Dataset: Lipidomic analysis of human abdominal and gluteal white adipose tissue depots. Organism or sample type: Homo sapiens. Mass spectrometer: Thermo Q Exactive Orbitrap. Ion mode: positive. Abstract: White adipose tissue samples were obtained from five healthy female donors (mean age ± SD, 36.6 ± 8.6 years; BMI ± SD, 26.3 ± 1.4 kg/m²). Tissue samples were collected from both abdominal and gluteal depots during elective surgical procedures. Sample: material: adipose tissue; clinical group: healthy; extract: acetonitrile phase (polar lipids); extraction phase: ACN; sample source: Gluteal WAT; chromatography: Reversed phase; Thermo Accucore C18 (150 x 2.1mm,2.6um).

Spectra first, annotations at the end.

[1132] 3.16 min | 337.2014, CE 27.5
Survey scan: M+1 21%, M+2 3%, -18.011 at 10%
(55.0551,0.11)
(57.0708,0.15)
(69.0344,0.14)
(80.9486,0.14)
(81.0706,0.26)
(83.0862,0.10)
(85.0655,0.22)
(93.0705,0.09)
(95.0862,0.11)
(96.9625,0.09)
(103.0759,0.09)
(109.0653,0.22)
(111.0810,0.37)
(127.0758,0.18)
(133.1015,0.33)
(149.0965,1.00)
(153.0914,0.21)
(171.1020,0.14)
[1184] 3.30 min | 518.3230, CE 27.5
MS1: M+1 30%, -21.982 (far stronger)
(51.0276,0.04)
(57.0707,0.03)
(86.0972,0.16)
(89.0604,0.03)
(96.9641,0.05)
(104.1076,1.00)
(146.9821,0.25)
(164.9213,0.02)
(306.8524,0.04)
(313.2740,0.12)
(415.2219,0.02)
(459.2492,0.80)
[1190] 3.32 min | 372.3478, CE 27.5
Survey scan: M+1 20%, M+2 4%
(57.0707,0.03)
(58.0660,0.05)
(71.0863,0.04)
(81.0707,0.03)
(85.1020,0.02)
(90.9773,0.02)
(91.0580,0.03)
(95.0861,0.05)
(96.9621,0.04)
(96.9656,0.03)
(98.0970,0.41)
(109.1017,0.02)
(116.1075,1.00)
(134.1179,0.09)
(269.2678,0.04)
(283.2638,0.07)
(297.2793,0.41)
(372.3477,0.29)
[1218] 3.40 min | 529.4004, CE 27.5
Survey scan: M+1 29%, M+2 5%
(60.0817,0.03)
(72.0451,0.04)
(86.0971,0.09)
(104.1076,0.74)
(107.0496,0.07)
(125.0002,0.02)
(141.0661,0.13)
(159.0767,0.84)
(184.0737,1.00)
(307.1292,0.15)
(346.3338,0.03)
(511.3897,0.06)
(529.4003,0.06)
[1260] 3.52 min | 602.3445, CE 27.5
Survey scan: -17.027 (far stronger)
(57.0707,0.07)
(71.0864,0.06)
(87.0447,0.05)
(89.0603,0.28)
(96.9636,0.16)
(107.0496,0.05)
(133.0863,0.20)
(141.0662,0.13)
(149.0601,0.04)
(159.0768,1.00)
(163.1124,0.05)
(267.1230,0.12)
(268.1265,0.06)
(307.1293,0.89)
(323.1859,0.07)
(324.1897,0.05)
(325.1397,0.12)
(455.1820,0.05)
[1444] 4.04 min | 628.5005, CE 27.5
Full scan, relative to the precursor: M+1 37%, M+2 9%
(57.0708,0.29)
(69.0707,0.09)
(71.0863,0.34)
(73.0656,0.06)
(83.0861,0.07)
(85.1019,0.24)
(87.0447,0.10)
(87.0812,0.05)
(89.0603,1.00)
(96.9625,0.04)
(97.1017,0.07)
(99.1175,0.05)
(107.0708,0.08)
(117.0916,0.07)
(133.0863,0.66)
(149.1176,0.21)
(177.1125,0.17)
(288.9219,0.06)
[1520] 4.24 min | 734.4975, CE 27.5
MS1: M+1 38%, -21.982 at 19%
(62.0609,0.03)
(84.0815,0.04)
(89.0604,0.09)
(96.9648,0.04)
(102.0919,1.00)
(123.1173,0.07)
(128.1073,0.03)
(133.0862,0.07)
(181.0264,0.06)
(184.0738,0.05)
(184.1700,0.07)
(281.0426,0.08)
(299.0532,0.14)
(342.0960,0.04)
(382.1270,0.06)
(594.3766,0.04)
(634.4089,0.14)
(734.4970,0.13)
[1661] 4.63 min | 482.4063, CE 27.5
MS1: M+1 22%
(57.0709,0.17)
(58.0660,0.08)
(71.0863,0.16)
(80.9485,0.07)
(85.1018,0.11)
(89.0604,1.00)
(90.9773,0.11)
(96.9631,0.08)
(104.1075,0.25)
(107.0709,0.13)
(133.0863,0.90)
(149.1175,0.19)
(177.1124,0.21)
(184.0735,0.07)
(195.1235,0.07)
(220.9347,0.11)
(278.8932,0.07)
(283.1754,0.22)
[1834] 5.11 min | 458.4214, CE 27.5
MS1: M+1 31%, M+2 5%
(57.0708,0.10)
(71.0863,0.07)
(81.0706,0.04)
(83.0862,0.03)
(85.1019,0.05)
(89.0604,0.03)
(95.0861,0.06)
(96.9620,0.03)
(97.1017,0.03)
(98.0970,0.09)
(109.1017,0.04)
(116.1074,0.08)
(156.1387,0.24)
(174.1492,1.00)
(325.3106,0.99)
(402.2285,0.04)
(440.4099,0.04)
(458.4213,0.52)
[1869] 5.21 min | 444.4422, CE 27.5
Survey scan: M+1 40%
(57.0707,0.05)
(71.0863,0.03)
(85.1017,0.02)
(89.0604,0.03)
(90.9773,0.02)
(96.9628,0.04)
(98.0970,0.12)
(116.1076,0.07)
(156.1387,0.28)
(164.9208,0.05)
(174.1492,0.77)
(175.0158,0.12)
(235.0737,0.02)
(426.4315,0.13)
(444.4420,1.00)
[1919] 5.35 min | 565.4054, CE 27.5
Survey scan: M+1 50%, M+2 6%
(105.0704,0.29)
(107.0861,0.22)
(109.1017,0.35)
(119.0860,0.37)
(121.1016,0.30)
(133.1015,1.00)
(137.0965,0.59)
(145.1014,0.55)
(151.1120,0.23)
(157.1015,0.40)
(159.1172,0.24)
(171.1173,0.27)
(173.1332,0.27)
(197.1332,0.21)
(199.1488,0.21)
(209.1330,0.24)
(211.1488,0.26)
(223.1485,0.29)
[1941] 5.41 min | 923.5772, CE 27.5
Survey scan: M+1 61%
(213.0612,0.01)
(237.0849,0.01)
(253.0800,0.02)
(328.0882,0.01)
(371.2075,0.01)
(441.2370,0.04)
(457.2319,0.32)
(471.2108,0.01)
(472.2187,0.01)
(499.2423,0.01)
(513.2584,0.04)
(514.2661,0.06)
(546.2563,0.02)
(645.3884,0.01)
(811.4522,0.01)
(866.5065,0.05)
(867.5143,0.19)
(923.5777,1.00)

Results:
1132 (337.2014): Likely formula C19H28O5 ([M+H]+, ion C19H29O5+).
Annotated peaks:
- m/z 171.1020 C9H15O3+
- m/z 153.0914 C9H13O2+
- m/z 149.0965 C10H13O+
- m/z 133.1015 C10H13+
- m/z 127.0758 C7H11O2+
- m/z 111.0810 C7H11O+
- m/z 109.0653 C7H9O+
- m/z 103.0759 C5H11O2+
- m/z 95.0862 C7H11+
- m/z 93.0705 C7H9+
- m/z 85.0655 C5H9O+
- m/z 83.0862 C6H11+
- m/z 81.0706 C6H9+
- m/z 69.0344 C4H5O+
- m/z 57.0708 C4H9+
- m/z 55.0551 C4H7+
1184 (518.3230): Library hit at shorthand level: LPC 16:0 | C24H50NO7P | [M+Na]+. Branching and the place of the chain on the backbone are not determined.
Annotated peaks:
- m/z 459.2492 C21H41NaO7P+
- m/z 313.2740 C19H37O3+
- m/z 146.9821 C2H5NaO4P+
- m/z 104.1076 C5H14NO+
- m/z 86.0972 C5H12N+
1190 (372.3478): Likely formula C22H45NO3 ([M+H]+, ion C22H46NO3+).
Annotated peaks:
- m/z 372.3477 precursor
- m/z 297.2793 C19H37O2+
- m/z 283.2638 C18H35O2+
- m/z 134.1179 C6H16NO2+
- m/z 116.1075 C6H14NO+
- m/z 98.0970 C6H12N+
- m/z 95.0861 C7H11+
- m/z 71.0863 C5H11+
- m/z 58.0660 C3H8N+
Possible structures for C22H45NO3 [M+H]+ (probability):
- N,N-bis(2-hydroxypropyl)hexadecanamide, CCCCCCCCCCCCCCCC(=O)N(CC(C)O)CC(C)O (30%)
- none of these (70%)
1218 (529.4004): The ion is best explained as C32H53N2O4+.
Annotated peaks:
- m/z 529.4003 precursor
- m/z 511.3897 C32H51N2O3+
- m/z 184.0737 C9H12O4+•
- m/z 159.0767 C6H11N2O3+
- m/z 141.0661 C6H9N2O2+
- m/z 107.0496 C7H7O+
- m/z 104.1076 C5H14NO+
- m/z 86.0971 C5H12N+
1260 (602.3445): Likely formula C32H44N2O8 ([M+NH4]+, ion C32H48N3O8+).
Annotated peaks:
- m/z 325.1397 C15H21N2O6+
- m/z 323.1859 C18H27O5+
- m/z 307.1293 C15H19N2O5+
- m/z 267.1230 C14H19O5+
- m/z 163.1124 C11H15O+
- m/z 159.0768 C6H11N2O3+
- m/z 149.0601 C9H9O2+
- m/z 141.0662 C6H9N2O2+
- m/z 107.0496 C7H7O+
- m/z 87.0447 C4H7O2+
- m/z 71.0864 C5H11+
- m/z 57.0707 C4H9+
1444 (628.5005): Likely formula C32H66O10 ([M+NH4]+, ion C32H70NO10+).
Annotated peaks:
- m/z 177.1125 C8H17O4+
- m/z 149.1176 C7H17O3+
- m/z 133.0863 C6H13O3+
- m/z 117.0916 C6H13O2+
- m/z 107.0708 C4H11O3+
- m/z 99.1175 C7H15+
- m/z 97.1017 C7H13+
- m/z 89.0603 C4H9O2+
- m/z 87.0812 C5H11O+
- m/z 87.0447 C4H7O2+
- m/z 85.1019 C6H13+
- m/z 83.0861 C6H11+
- m/z 73.0656 C4H9O+
- m/z 71.0863 C5H11+
- m/z 69.0707 C5H9+
- m/z 57.0708 C4H9+
Possible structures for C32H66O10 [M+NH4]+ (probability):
- CCCCCCCCCCCCCCOCCOCCOCCOCCOCCOCCOCCOCCOCCO (50%)
- none of these (50%)
1520 (734.4975): Tentative composition C38H73NO10P+.
Annotated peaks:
- m/z 734.4970 precursor
- m/z 634.4089 C32H61NO9P+
- m/z 382.1270 C14H25NO9P+
- m/z 342.0960 C11H21NO9P+
- m/z 299.0532 C9H16O9P+
- m/z 281.0426 C9H14O8P+
- m/z 184.1700 C11H22NO+
- m/z 184.0738 C5H15NO4P+
- m/z 181.0264 C5H10O5P+
- m/z 123.1173 C9H15+
- m/z 102.0919 C5H12NO+
- m/z 84.0815 C5H10N+
1661 (482.4063): Ion formula C25H56NO7+; adduct and structure open. Class: Organooxygen compounds.
Annotated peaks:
- m/z 283.1754 C12H27O7+
- m/z 195.1235 C8H19O5+
- m/z 149.1175 C7H17O3+
- m/z 107.0709 C4H11O3+
- m/z 85.1018 C6H13+
- m/z 71.0863 C5H11+
- m/z 57.0709 C4H9+
1834 (458.4214): Ion formula C27H56NO4+; adduct and structure open.
Annotated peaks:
- m/z 458.4213 precursor
- m/z 325.3106 C21H41O2+
- m/z 174.1492 C9H20NO2+
- m/z 156.1387 C9H18NO+
- m/z 116.1074 C6H14NO+
- m/z 109.1017 C8H13+
- m/z 98.0970 C6H12N+
- m/z 95.0861 C7H11+
- m/z 85.1019 C6H13+
- m/z 71.0863 C5H11+
- m/z 57.0708 C4H9+
1869 (444.4422): Likely formula C27H57NO3 ([M+H]+, ion C27H58NO3+).
Annotated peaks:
- m/z 444.4420 precursor
- m/z 426.4315 C27H56NO2+
- m/z 174.1492 C9H20NO2+
- m/z 156.1387 C9H18NO+
- m/z 116.1076 C6H14NO+
- m/z 98.0970 C6H12N+
- m/z 71.0863 C5H11+
- m/z 57.0707 C4H9+
Possible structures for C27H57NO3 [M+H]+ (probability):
- CCCCCCCCCCCCCCCCCCOC(C)CN(CC(C)O)CC(C)O (in silico) (10%)
- none of these (90%)
1919 (565.4054): Likely formula C40H52O2 ([M+H]+, ion C40H53O2+). Class: Prenol lipids.
Annotated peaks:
- m/z 223.1485 C17H19+
- m/z 211.1488 C16H19+
- m/z 209.1330 C16H17+
- m/z 199.1488 C15H19+
- m/z 197.1332 C15H17+
- m/z 173.1332 C13H17+
- m/z 171.1173 C13H15+
- m/z 159.1172 C12H15+
- m/z 157.1015 C12H13+
- m/z 151.1120 C10H15O+
- m/z 145.1014 C11H13+
- m/z 137.0965 C9H13O+
- m/z 133.1015 C10H13+
- m/z 121.1016 C9H13+
- m/z 119.0860 C9H11+
- m/z 109.1017 C8H13+
- m/z 107.0861 C8H11+
- m/z 105.0704 C8H9+
Possible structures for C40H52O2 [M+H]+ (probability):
- CC(C#CC1=C(C)CC(O)CC1(C)C)=CC=CC(C)=CC=CC=C(C)C=CC=C(C)C#CC1C(C)=CC(O)CC1(C)C (16%)
- none of these (84%)
1941 (923.5772): Not annotated.
